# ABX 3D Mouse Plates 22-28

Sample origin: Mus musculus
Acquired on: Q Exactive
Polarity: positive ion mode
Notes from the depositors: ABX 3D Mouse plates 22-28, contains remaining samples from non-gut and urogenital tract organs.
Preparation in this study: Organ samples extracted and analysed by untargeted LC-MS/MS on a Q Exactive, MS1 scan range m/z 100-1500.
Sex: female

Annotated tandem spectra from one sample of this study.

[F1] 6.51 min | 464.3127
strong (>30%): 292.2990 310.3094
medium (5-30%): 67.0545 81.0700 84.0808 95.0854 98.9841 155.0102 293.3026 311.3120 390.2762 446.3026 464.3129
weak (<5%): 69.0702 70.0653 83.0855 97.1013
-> C23H47NO6P+; most likely C23H46NO6P as [M+H]+. No structure assigned.
Chance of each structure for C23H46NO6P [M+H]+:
- 0.13 CCCCCC=CCC=CCCCCCCCCNCCOP(=O)(O)OCC(O)CO (in silico)
- 0.87 none of these
Fragment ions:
- 67.0545 C5H7+
- 69.0702 C5H9+
- 70.0653 C4H8N+
- 81.0700 C6H9+
- 83.0855 C6H11+
- 84.0808 C5H10N+
- 95.0854 C7H11+
- 97.1013 C7H13+
- 98.9841 H4O4P+
- 155.0102 C3H8O5P+
- 292.2990 C20H38N+ (loss of C3H9O6P)
- 310.3094 C20H40NO+ (loss of C3H7O5P)
- 390.2762 C20H41NO4P+ (loss of C3H6O2)
- 446.3026 C23H45NO5P+ (loss of H2O)
- 464.3129 C23H47NO6P+ (precursor)

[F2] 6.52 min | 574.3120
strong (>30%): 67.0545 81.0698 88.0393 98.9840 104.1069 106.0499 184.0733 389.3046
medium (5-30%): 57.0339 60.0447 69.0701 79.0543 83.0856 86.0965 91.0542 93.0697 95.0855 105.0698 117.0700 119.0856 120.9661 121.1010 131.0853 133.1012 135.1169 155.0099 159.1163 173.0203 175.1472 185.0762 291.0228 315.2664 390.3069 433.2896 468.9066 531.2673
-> Ion formula C28H49NO9P+; adduct and structure open. Class: Glycerophospholipids.
Fragment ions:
- 57.0339 C3H5O+
- 60.0447 C2H6NO+
- 67.0545 C5H7+
- 69.0701 C5H9+
- 79.0543 C6H7+
- 81.0698 C6H9+
- 83.0856 C6H11+
- 86.0965 C5H12N+
- 88.0393 C3H6NO2+
- 91.0542 C7H7+
- 93.0697 C7H9+
- 95.0855 C7H11+
- 98.9840 H4O4P+
- 104.1069 C5H14NO+
- 105.0698 C8H9+
- 106.0499 C3H8NO3+
- 117.0700 C9H9+
- 119.0856 C9H11+
- 121.1010 C9H13+
- 131.0853 C10H11+
- 133.1012 C10H13+
- 135.1169 C10H15+
- 155.0099 C3H8O5P+
- 159.1163 C12H15+
- 173.0203 C3H10O6P+
- 175.1472 C13H19+
- 184.0733 C5H15NO4P+
- 389.3046 C25H41O3+ (loss of C3H8NO6P)

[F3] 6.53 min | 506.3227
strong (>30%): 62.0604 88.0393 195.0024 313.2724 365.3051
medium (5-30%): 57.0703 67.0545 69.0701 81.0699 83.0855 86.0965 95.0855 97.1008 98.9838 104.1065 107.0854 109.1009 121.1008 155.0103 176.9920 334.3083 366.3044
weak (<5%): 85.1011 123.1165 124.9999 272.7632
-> [M+H]+ of LPE 20:2, C25H48NO7P (rule-based lipid annotation).
Fragment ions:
- 57.0703 C4H9+
- 62.0604 C2H8NO+
- 67.0545 C5H7+
- 69.0701 C5H9+
- 81.0699 C6H9+
- 83.0855 C6H11+
- 85.1011 C6H13+
- 88.0393 C3H6NO2+
- 95.0855 C7H11+
- 97.1008 C7H13+
- 98.9838 H4O4P+
- 107.0854 C8H11+
- 109.1009 C8H13+
- 121.1008 C9H13+
- 123.1165 C9H15+
- 155.0103 C3H8O5P+
- 313.2724 C19H37O3+ (loss of C6H12NO4P)
- 365.3051 C23H41O3+ (loss of C2H8NO4P)

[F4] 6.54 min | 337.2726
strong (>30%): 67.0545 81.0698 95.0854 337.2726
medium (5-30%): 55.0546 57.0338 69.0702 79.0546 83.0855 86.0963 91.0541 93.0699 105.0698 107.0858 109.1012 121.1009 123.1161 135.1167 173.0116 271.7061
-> Formula only (level 4): ion C21H37O3+; adduct uncertain.
Fragment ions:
- 55.0546 C4H7+
- 57.0338 C3H5O+
- 67.0545 C5H7+
- 69.0702 C5H9+
- 79.0546 C6H7+
- 81.0698 C6H9+
- 83.0855 C6H11+
- 91.0541 C7H7+
- 93.0699 C7H9+
- 95.0854 C7H11+
- 105.0698 C8H9+
- 107.0858 C8H11+
- 109.1012 C8H13+
- 121.1009 C9H13+
- 123.1161 C9H15+
- 135.1167 C10H15+
- 337.2726 C21H37O3+ (precursor)

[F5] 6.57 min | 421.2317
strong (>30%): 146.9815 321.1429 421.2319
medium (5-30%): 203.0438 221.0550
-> C18H39NaO7P+; most likely C18H39O7P as [M+Na]+. No structure assigned.
Chance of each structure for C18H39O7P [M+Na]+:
- 0.17 Tri(butoxyethyl)phosphate, CCCCOCCOP(=O)(OCCOCCCC)OCCOCCCC
- 0.83 none of these
Fragment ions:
- 146.9815 C2H5NaO4P+
- 203.0438 C6H13NaO4P+
- 221.0550 C6H15NaO5P+
- 321.1429 C12H27NaO6P+ (loss of C6H12O)
- 421.2319 C18H39NaO7P+ (precursor)
